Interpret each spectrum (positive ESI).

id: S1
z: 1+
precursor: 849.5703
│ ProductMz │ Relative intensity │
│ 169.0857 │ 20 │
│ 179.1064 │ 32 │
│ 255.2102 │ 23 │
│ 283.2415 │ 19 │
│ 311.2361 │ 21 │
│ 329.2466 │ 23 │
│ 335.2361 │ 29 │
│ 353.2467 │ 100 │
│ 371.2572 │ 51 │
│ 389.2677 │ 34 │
Ion formula C48H81O12+; adduct and structure open. Class: Steroids and steroid derivatives. (p = 0.99). Retention 632 s.
Assigned peaks: 389.2677 C24H37O4+; 371.2572 C24H35O3+; 353.2467 C24H33O2+; 335.2361 C24H31O+; 329.2466 C22H33O2+; 311.2361 C22H31O+; 283.2415 C21H31+; 255.2102 C19H27+; 179.1064 C11H15O2+; 169.0857 C9H13O3+

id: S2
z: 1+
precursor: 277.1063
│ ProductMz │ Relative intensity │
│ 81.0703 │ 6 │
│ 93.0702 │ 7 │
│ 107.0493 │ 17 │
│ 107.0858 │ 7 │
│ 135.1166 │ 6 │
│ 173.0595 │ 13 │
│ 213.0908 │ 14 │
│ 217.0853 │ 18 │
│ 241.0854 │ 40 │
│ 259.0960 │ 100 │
C15H17O5+; most likely C15H16O5 as [M+H]+. No structure assigned. (p = 0.91). Retention 633 s.
Assigned peaks: 259.0960 C15H15O4+ (H2O lost); 241.0854 C15H13O3+ (2 H2O lost); 217.0853 C13H13O3+ (C2H4O2 lost); 213.0908 C14H13O2+ (CH2O2 + H2O lost); 173.0595 C11H9O2+; 107.0858 C8H11+; 107.0493 C7H7O+; 93.0702 C7H9+; 81.0703 C6H9+

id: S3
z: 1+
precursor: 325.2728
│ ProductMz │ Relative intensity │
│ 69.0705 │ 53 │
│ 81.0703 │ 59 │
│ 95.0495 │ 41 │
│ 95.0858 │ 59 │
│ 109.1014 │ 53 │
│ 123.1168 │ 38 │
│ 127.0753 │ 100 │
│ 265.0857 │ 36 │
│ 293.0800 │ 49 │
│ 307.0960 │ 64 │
Ion formula C20H37O3+; adduct and structure open. (p = 1.00). Retention 633 s.
Assigned peaks: 127.0753 C7H11O2+; 123.1168 C9H15+; 109.1014 C8H13+; 95.0858 C7H11+; 95.0495 C6H7O+; 81.0703 C6H9+; 69.0705 C5H9+

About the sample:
Species: Mus musculus
Treatment: high-fat diet
Project: The effect of Hyperoside in High-fat Fed mus on Metabolism
